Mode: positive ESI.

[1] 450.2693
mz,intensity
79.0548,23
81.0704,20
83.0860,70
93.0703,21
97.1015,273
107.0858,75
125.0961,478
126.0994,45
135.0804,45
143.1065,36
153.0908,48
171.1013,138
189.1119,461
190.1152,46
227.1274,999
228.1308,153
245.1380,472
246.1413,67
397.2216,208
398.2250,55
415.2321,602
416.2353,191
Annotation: Tentative composition C21H40NO9+. Eluted at 4.1 min.
Assigned peaks: 83.0860 C6H11+; 97.1015 C7H13+; 107.0858 C8H11+; 135.0804 C9H11O+; 153.0908 C9H13O2+; 171.1013 C9H15O3+; 189.1119 C9H17O4+; 227.1274 C12H19O4+; 245.1380 C12H21O5+; 397.2216 C21H33O7+ (loss of 2 H2O + NH3); 415.2321 C21H35O8+ (loss of H2O + NH3)

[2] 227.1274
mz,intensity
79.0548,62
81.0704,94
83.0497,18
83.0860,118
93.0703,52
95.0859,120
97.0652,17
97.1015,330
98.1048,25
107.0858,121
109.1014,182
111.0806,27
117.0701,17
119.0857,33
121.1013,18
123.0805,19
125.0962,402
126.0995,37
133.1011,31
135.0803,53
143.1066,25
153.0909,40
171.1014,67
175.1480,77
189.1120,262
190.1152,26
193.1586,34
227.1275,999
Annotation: Ion formula C12H19O4+; adduct and structure open. May be an in-source fragment. Co-elutes with scan 1, which gives this ion as a fragment: possibly formed in the source. Eluted at 4.0 min.
Assigned peaks: 79.0548 C6H7+; 81.0704 C6H9+; 83.0497 C5H7O+; 83.0860 C6H11+; 93.0703 C7H9+; 95.0859 C7H11+; 97.0652 C6H9O+; 97.1015 C7H13+; 107.0858 C8H11+; 109.1014 C8H13+; 111.0806 C7H11O+; 117.0701 C9H9+; 119.0857 C9H11+; 121.1013 C9H13+; 123.0805 C8H11O+; 135.0803 C9H11O+ (loss of C3H8O3); 143.1066 C8H15O2+ (loss of C4H4O2); 153.0909 C9H13O2+ (loss of C3H6O2); 171.1014 C9H15O3+ (loss of C3H4O); 189.1120 C9H17O4+ (loss of C3H2); 227.1275 C12H19O4+ precursor

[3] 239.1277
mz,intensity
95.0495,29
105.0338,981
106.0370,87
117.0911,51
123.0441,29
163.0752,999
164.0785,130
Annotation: Ion C13H19O4+, likely [M+H]+ of C13H18O4; structure open. Class: Benzene and substituted derivatives. Eluted at 3.8 min.
Assigned peaks: 105.0338 C7H5O+; 117.0911 C6H13O2+; 163.0752 C10H11O2+ (loss of C3H8O2)

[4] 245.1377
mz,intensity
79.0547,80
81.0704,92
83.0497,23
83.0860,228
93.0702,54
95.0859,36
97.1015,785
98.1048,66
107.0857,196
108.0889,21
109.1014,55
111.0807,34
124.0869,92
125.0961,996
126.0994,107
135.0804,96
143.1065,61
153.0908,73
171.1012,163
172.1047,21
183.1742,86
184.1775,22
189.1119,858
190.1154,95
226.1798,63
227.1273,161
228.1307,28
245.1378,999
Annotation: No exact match. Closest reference: Diethyl 2-methyl-3-oxosuccinate, CCOC(=O)C(=O)C(C)C(=O)OCC ([M+H]+ 203.0914), shifted by +42.0470 (+C3H6). Formula C12H20O5, [M+H]+. The formula is firmer than the structure. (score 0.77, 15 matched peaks) May be an in-source fragment of scan 1. Eluted at 4.0 min.
Assigned peaks: 79.0547 C6H7+; 81.0704 C6H9+; 83.0860 C6H11+; 93.0702 C7H9+; 97.1015 C7H13+; 107.0857 C8H11+; 109.1014 C8H13+; 111.0807 C7H11O+; 135.0804 C9H11O+; 153.0908 C9H13O2+ (loss of C3H8O3); 171.1012 C9H15O3+ (loss of C3H6O2); 189.1119 C9H17O4+ (loss of C3H4O); 245.1378 C12H21O5+ precursor

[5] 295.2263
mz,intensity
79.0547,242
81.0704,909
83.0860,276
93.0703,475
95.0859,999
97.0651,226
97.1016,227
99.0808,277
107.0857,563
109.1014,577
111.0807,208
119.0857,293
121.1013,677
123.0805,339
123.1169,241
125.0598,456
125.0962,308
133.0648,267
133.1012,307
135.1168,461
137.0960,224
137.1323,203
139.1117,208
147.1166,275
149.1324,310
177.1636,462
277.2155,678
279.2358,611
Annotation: C18H30O3, [M+H]+: FA 18:3;O or an isomer (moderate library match). Eluted at 4.5 min.
Assigned peaks: 79.0547 C6H7+; 81.0704 C6H9+; 83.0860 C6H11+; 93.0703 C7H9+; 95.0859 C7H11+; 97.0651 C6H9O+; 97.1016 C7H13+; 99.0808 C6H11O+; 107.0857 C8H11+; 109.1014 C8H13+; 111.0807 C7H11O+; 119.0857 C9H11+; 121.1013 C9H13+; 123.0805 C8H11O+; 123.1169 C9H15+; 135.1168 C10H15+; 137.0960 C9H13O+; 147.1166 C11H15+; 149.1324 C11H17+; 277.2155 C18H29O2+ (loss of H2O)

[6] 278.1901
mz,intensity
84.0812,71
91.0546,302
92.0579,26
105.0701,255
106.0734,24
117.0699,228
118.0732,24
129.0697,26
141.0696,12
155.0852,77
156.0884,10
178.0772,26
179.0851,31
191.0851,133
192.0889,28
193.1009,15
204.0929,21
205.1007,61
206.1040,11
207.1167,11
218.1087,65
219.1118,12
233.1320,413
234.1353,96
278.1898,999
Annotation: Neutral formula C20H23N ([M+H]+); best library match Amitriptyline, SMILES CN(C)CCC=C1c2ccccc2CCc2ccccc21. Compound class: Benzenoids > Dibenzocycloheptenes. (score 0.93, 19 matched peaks). Eluted at 3.9 min.
Assigned peaks: 84.0812 C5H10N+; 91.0546 C7H7+ benzyl/tropylium; 105.0701 C8H9+; 117.0699 C9H9+; 129.0697 C10H9+; 141.0696 C11H9+; 155.0852 C12H11+; 179.0851 C14H11+ (loss of C6H13N); 191.0851 C15H11+ (loss of C5H13N); 193.1009 C15H13+ (loss of C5H11N); 205.1007 C16H13+ (*C=C1c2ccccc2CCc2ccccc21); 207.1167 C16H15+ (*C=C1c2ccccc2CCc2ccccc21); 218.1087 C17H14+•; 233.1320 C18H17+ (loss of C2H7N); 278.1898 C20H24N+ precursor

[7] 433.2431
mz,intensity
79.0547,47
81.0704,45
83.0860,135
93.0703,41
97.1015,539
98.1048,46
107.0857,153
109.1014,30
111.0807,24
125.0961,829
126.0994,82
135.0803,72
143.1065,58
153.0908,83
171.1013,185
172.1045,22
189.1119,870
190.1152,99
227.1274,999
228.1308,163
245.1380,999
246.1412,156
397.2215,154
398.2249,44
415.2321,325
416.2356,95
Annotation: Tentative composition C21H37O9+. Eluted at 4.0 min.
Assigned peaks: 79.0547 C6H7+; 81.0704 C6H9+; 83.0860 C6H11+; 93.0703 C7H9+; 97.1015 C7H13+; 107.0857 C8H11+; 135.0803 C9H11O+; 143.1065 C8H15O2+; 153.0908 C9H13O2+; 171.1013 C9H15O3+; 189.1119 C9H17O4+; 227.1274 C12H19O4+; 245.1380 C12H21O5+; 397.2215 C21H33O7+ (loss of 2 H2O); 415.2321 C21H35O8+ (loss of H2O)

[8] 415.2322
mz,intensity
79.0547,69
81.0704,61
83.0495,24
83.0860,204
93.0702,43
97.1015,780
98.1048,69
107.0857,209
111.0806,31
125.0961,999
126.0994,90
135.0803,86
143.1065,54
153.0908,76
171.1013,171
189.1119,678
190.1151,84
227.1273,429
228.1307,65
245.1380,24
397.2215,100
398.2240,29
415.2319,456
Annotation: Ion formula C21H35O8+; adduct and structure open. Eluted at 4.0 min.
Assigned peaks: 79.0547 C6H7+; 81.0704 C6H9+; 83.0860 C6H11+; 93.0702 C7H9+; 97.1015 C7H13+; 107.0857 C8H11+; 135.0803 C9H11O+; 143.1065 C8H15O2+; 153.0908 C9H13O2+; 171.1013 C9H15O3+; 189.1119 C9H17O4+; 227.1273 C12H19O4+; 397.2215 C21H33O7+ (loss of H2O); 415.2319 C21H35O8+ precursor

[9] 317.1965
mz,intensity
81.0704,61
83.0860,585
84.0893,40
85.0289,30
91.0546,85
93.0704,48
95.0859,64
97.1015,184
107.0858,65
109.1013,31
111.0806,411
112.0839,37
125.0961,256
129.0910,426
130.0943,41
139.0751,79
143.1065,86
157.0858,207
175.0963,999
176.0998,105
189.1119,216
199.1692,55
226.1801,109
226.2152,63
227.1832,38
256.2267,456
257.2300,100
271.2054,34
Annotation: Ion C16H29O6+, likely [M+H]+ of C16H28O6; structure open. Eluted at 4.2 min.
Assigned peaks: 81.0704 C6H9+; 83.0860 C6H11+; 91.0546 C7H7+; 93.0704 C7H9+; 95.0859 C7H11+; 97.1015 C7H13+; 107.0858 C8H11+; 111.0806 C7H11O+; 129.0910 C7H13O2+; 139.0751 C8H11O2+; 143.1065 C8H15O2+; 157.0858 C8H13O3+; 175.0963 C8H15O4+; 189.1119 C9H17O4+; 199.1692 C12H23O2+
Ranked candidates for C16H28O6 [M+H]+: O=C(O)CCCCCCCOC(=O)CCCCCCC(=O)O (in silico), p=14%; CCC(CCCC(=O)O)COC(=O)CCCCCCC(=O)O (in silico), p=4%; none of these, p=82%

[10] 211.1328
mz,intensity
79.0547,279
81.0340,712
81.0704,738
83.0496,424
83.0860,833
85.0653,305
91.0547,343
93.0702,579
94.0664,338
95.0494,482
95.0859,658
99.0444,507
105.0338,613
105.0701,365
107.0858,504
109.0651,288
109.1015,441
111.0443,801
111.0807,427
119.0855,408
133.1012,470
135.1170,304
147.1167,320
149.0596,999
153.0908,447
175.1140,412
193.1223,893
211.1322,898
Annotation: Ion formula C12H19O3+; adduct and structure open. Eluted at 4.2 min.
Assigned peaks: 79.0547 C6H7+; 81.0340 C5H5O+; 81.0704 C6H9+; 83.0496 C5H7O+; 83.0860 C6H11+; 85.0653 C5H9O+; 91.0547 C7H7+; 93.0702 C7H9+; 95.0494 C6H7O+; 95.0859 C7H11+; 99.0444 C5H7O2+; 105.0338 C7H5O+; 105.0701 C8H9+; 107.0858 C8H11+; 109.0651 C7H9O+; 109.1015 C8H13+; 111.0443 C6H7O2+; 111.0807 C7H11O+; 119.0855 C9H11+ (loss of C3H8O3); 135.1170 C10H15+ (loss of C2H4O3); 147.1167 C11H15+ (loss of CH2O2 + H2O); 149.0596 C9H9O2+ (loss of C3H10O); 153.0908 C9H13O2+ (loss of C3H6O); 193.1223 C12H17O2+ (loss of H2O); 211.1322 C12H19O3+ precursor

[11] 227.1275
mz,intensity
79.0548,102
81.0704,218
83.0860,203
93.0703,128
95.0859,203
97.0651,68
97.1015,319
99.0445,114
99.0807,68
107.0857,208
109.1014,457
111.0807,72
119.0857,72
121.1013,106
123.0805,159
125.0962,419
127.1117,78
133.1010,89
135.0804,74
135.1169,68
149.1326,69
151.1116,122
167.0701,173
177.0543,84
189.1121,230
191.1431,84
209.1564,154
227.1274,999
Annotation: Ion formula C12H19O4+; adduct and structure open. May be an in-source fragment. Eluted at 3.9 min.
Assigned peaks: 79.0548 C6H7+; 81.0704 C6H9+; 83.0860 C6H11+; 93.0703 C7H9+; 95.0859 C7H11+; 97.0651 C6H9O+; 97.1015 C7H13+; 99.0445 C5H7O2+; 99.0807 C6H11O+; 107.0857 C8H11+; 109.1014 C8H13+; 111.0807 C7H11O+; 119.0857 C9H11+; 121.1013 C9H13+; 123.0805 C8H11O+; 127.1117 C8H15O+; 135.0804 C9H11O+ (loss of C3H8O3); 135.1169 C10H15+ (loss of C2H4O4); 149.1326 C11H17+ (loss of CH2O4); 151.1116 C10H15O+ (loss of C2H4O3); 167.0701 C9H11O3+ (loss of C3H8O); 189.1121 C9H17O4+ (loss of C3H2); 227.1274 C12H19O4+ precursor

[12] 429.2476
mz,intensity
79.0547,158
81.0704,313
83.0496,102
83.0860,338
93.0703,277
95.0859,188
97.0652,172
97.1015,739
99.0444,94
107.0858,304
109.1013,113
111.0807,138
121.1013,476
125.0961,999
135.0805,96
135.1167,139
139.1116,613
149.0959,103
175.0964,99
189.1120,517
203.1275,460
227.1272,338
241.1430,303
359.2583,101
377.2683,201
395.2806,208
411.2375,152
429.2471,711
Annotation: Ion formula C22H37O8+; adduct and structure open. May be an in-source fragment. Eluted at 4.3 min.
Assigned peaks: 79.0547 C6H7+; 81.0704 C6H9+; 83.0496 C5H7O+; 83.0860 C6H11+; 93.0703 C7H9+; 95.0859 C7H11+; 97.0652 C6H9O+; 97.1015 C7H13+; 99.0444 C5H7O2+; 107.0858 C8H11+; 109.1013 C8H13+; 111.0807 C7H11O+; 121.1013 C9H13+; 135.0805 C9H11O+; 135.1167 C10H15+; 139.1116 C9H15O+; 149.0959 C10H13O+; 175.0964 C8H15O4+; 189.1120 C9H17O4+; 203.1275 C10H19O4+; 227.1272 C12H19O4+; 241.1430 C13H21O4+; 411.2375 C22H35O7+ (loss of H2O); 429.2471 C22H37O8+ precursor

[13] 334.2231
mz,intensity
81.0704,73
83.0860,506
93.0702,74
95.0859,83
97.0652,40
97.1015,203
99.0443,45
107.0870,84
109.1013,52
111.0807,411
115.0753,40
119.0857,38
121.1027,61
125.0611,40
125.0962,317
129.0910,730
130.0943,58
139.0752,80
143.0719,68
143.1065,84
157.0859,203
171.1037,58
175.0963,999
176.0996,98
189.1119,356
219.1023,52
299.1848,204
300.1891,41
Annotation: Ion C16H32NO6+, likely [M+NH4]+ of C16H28O6; structure open. Eluted at 4.2 min.
Assigned peaks: 81.0704 C6H9+; 83.0860 C6H11+; 93.0702 C7H9+; 95.0859 C7H11+; 97.1015 C7H13+; 99.0443 C5H7O2+; 109.1013 C8H13+; 111.0807 C7H11O+; 115.0753 C6H11O2+; 129.0910 C7H13O2+; 139.0752 C8H11O2+; 143.1065 C8H15O2+; 157.0859 C8H13O3+; 175.0963 C8H15O4+; 189.1119 C9H17O4+; 299.1848 C16H27O5+ (loss of H2O + NH3)

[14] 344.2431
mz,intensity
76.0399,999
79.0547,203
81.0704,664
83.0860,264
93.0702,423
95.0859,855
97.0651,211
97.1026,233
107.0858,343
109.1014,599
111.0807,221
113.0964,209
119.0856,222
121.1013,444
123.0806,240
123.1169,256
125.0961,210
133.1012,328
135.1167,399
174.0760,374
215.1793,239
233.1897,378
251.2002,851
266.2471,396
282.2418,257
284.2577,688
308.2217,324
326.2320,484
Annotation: Ion C18H34NO5+, likely [M+H]+ of C18H33NO5; structure open. Eluted at 4.0 min.
Assigned peaks: 76.0399 C2H6NO2+; 79.0547 C6H7+; 81.0704 C6H9+; 83.0860 C6H11+; 93.0702 C7H9+; 95.0859 C7H11+; 97.0651 C6H9O+; 107.0858 C8H11+; 109.1014 C8H13+; 111.0807 C7H11O+; 113.0964 C7H13O+; 119.0856 C9H11+; 121.1013 C9H13+; 123.0806 C8H11O+; 123.1169 C9H15+; 135.1167 C10H15+; 174.0760 C7H12NO4+; 215.1793 C16H23+; 233.1897 C16H25O+; 251.2002 C16H27O2+ (loss of C2H7NO3); 308.2217 C18H30NO3+ (loss of 2 H2O); 326.2320 C18H32NO4+ (loss of H2O)

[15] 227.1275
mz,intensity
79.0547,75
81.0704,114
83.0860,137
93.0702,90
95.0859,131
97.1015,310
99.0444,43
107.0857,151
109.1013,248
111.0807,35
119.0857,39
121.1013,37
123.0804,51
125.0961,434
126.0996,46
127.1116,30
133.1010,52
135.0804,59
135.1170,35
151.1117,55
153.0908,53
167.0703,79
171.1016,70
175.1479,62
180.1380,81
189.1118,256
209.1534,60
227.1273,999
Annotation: Ion formula C12H19O4+; adduct and structure open. May be an in-source fragment. Eluted at 3.9 min.
Assigned peaks: 79.0547 C6H7+; 81.0704 C6H9+; 83.0860 C6H11+; 93.0702 C7H9+; 95.0859 C7H11+; 97.1015 C7H13+; 99.0444 C5H7O2+; 107.0857 C8H11+; 109.1013 C8H13+; 111.0807 C7H11O+; 119.0857 C9H11+; 121.1013 C9H13+; 123.0804 C8H11O+; 127.1116 C8H15O+; 135.0804 C9H11O+ (loss of C3H8O3); 135.1170 C10H15+ (loss of C2H4O4); 151.1117 C10H15O+ (loss of C2H4O3); 153.0908 C9H13O2+ (loss of C3H6O2); 167.0703 C9H11O3+ (loss of C3H8O); 171.1016 C9H15O3+ (loss of C3H4O); 189.1118 C9H17O4+ (loss of C3H2); 227.1273 C12H19O4+ precursor

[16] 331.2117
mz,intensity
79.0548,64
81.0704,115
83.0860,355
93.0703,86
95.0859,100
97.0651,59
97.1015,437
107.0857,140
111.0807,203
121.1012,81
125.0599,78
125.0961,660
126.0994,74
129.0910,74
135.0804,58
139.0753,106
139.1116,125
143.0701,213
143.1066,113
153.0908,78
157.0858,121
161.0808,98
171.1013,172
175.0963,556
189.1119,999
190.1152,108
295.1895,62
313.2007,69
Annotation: Ion C17H31O6+, likely [M+H]+ of C17H30O6; structure open. Eluted at 4.5 min.
Assigned peaks: 79.0548 C6H7+; 81.0704 C6H9+; 83.0860 C6H11+; 93.0703 C7H9+; 95.0859 C7H11+; 97.0651 C6H9O+; 97.1015 C7H13+; 107.0857 C8H11+; 111.0807 C7H11O+; 121.1012 C9H13+; 125.0599 C7H9O2+; 129.0910 C7H13O2+; 135.0804 C9H11O+; 139.0753 C8H11O2+; 139.1116 C9H15O+; 143.0701 C7H11O3+; 143.1066 C8H15O2+; 153.0908 C9H13O2+; 157.0858 C8H13O3+; 161.0808 C7H13O4+; 171.1013 C9H15O3+; 175.0963 C8H15O4+; 189.1119 C9H17O4+; 313.2007 C17H29O5+ (loss of H2O)

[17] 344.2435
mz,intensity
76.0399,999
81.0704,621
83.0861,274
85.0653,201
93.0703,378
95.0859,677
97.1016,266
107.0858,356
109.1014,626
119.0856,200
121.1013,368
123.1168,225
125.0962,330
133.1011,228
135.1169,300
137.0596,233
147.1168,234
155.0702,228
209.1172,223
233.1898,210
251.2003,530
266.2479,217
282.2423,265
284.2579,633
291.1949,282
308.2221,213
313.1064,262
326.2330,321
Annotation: Ion C18H34NO5+, likely [M+H]+ of C18H33NO5; structure open. Class: Carboxylic acids and derivatives. Eluted at 3.8 min.
Assigned peaks: 76.0399 C2H6NO2+; 81.0704 C6H9+; 83.0861 C6H11+; 85.0653 C5H9O+; 93.0703 C7H9+; 95.0859 C7H11+; 97.1016 C7H13+; 107.0858 C8H11+; 109.1014 C8H13+; 119.0856 C9H11+; 121.1013 C9H13+; 123.1168 C9H15+; 135.1169 C10H15+; 137.0596 C8H9O2+; 147.1168 C11H15+; 155.0702 C8H11O3+; 233.1898 C16H25O+; 251.2003 C16H27O2+ (loss of C2H7NO3); 266.2479 C17H32NO+ (loss of CH2O4); 282.2423 C17H32NO2+ (loss of CH2O3); 291.1949 C18H27O3+ (loss of 2 H2O + NH3); 308.2221 C18H30NO3+ (loss of 2 H2O); 326.2330 C18H32NO4+ (loss of H2O)
Ranked candidates for C18H33NO5 [M+H]+: O=C(O)CNC(=O)CCCCCCCCC(=O)CCCCCCO (in silico), p=9%; 16-(carboxymethylamino)-16-oxohexadecanoic acid, O=C(O)CCCCCCCCCCCCCCC(=O)NCC(=O)O (in silico), p=3%; none of these, p=88%

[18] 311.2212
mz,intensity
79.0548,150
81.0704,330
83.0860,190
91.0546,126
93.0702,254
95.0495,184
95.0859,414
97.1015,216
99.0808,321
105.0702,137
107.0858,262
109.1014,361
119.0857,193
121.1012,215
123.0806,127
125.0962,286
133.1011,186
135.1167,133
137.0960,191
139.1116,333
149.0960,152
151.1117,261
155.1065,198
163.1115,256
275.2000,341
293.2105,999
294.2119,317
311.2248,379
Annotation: Ion formula C18H31O4+; adduct and structure open. Class: Fatty Acyls. May be an in-source fragment. Eluted at 4.1 min.
Assigned peaks: 79.0548 C6H7+; 81.0704 C6H9+; 83.0860 C6H11+; 91.0546 C7H7+; 93.0702 C7H9+; 95.0495 C6H7O+; 95.0859 C7H11+; 97.1015 C7H13+; 99.0808 C6H11O+; 105.0702 C8H9+; 107.0858 C8H11+; 109.1014 C8H13+; 119.0857 C9H11+; 121.1012 C9H13+; 123.0806 C8H11O+; 135.1167 C10H15+; 137.0960 C9H13O+; 139.1116 C9H15O+; 149.0960 C10H13O+; 151.1117 C10H15O+; 155.1065 C9H15O2+; 163.1115 C11H15O+; 275.2000 C18H27O2+ (loss of 2 H2O); 293.2105 C18H29O3+ (loss of H2O); 311.2248 C18H31O4+ precursor

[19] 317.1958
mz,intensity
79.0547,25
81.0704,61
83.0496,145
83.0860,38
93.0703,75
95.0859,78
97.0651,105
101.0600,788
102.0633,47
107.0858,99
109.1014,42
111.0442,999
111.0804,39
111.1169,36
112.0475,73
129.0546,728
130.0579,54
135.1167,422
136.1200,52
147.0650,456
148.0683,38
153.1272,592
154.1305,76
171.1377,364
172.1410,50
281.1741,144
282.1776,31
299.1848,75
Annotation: Ion C16H29O6+, likely [M+H]+ of C16H28O6; structure open. Eluted at 4.3 min.
Assigned peaks: 81.0704 C6H9+; 83.0496 C5H7O+; 93.0703 C7H9+; 95.0859 C7H11+; 97.0651 C6H9O+; 101.0600 C5H9O2+; 107.0858 C8H11+; 109.1014 C8H13+; 111.0442 C6H7O2+; 129.0546 C6H9O3+; 135.1167 C10H15+; 147.0650 C6H11O4+; 153.1272 C10H17O+; 171.1377 C10H19O2+; 281.1741 C16H25O4+ (loss of 2 H2O); 299.1848 C16H27O5+ (loss of H2O)

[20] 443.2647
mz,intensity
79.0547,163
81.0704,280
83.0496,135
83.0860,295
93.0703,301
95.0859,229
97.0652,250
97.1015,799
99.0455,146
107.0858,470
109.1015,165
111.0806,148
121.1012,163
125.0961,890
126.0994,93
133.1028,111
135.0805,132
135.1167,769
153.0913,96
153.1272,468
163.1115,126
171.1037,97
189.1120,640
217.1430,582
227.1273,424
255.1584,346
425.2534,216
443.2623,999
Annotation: Ion formula C23H39O8+; adduct and structure open. May be an in-source fragment. Eluted at 4.4 min.
Assigned peaks: 79.0547 C6H7+; 81.0704 C6H9+; 83.0496 C5H7O+; 83.0860 C6H11+; 93.0703 C7H9+; 95.0859 C7H11+; 97.0652 C6H9O+; 97.1015 C7H13+; 107.0858 C8H11+; 109.1015 C8H13+; 111.0806 C7H11O+; 121.1012 C9H13+; 135.0805 C9H11O+; 135.1167 C10H15+; 153.0913 C9H13O2+; 153.1272 C10H17O+; 163.1115 C11H15O+; 189.1120 C9H17O4+; 217.1430 C11H21O4+; 227.1273 C12H19O4+; 255.1584 C14H23O4+; 425.2534 C23H37O7+ (loss of H2O); 443.2623 C23H39O8+ precursor

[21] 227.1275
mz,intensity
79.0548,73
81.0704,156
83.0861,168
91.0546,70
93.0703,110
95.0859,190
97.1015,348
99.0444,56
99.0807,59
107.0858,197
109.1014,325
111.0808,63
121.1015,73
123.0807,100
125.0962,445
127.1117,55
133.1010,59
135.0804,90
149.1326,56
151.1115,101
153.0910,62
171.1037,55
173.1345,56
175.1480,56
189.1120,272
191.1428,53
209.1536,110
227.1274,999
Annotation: Ion formula C12H19O4+; adduct and structure open. May be an in-source fragment. Eluted at 4.4 min.
Assigned peaks: 79.0548 C6H7+; 81.0704 C6H9+; 83.0861 C6H11+; 91.0546 C7H7+; 93.0703 C7H9+; 95.0859 C7H11+; 97.1015 C7H13+; 99.0444 C5H7O2+; 99.0807 C6H11O+; 107.0858 C8H11+; 109.1014 C8H13+; 111.0808 C7H11O+; 121.1015 C9H13+; 123.0807 C8H11O+; 127.1117 C8H15O+; 135.0804 C9H11O+ (loss of C3H8O3); 149.1326 C11H17+ (loss of CH2O4); 151.1115 C10H15O+ (loss of C2H4O3); 153.0910 C9H13O2+ (loss of C3H6O2); 189.1120 C9H17O4+ (loss of C3H2); 227.1274 C12H19O4+ precursor

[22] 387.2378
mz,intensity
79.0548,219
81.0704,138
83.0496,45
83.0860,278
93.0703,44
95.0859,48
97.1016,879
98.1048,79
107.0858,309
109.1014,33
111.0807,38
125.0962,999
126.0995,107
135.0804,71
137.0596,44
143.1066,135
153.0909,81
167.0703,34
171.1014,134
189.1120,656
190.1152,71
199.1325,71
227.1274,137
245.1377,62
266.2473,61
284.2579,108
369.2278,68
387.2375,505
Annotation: Ion formula C20H35O7+; adduct and structure open. Eluted at 3.8 min.
Assigned peaks: 79.0548 C6H7+; 81.0704 C6H9+; 83.0496 C5H7O+; 83.0860 C6H11+; 93.0703 C7H9+; 95.0859 C7H11+; 97.1016 C7H13+; 107.0858 C8H11+; 135.0804 C9H11O+; 137.0596 C8H9O2+; 143.1066 C8H15O2+; 153.0909 C9H13O2+; 171.1014 C9H15O3+; 189.1120 C9H17O4+; 199.1325 C11H19O3+; 227.1274 C12H19O4+; 245.1377 C12H21O5+; 369.2278 C20H33O6+ (loss of H2O); 387.2375 C20H35O7+ precursor

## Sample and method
Listed for the study as a whole: Homo sapiens, environmental samples
Mass spectrometer: Orbitrap (Q-Exactive)
Preparation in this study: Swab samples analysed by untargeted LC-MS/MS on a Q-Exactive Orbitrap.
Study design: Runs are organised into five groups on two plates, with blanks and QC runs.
Material: swab
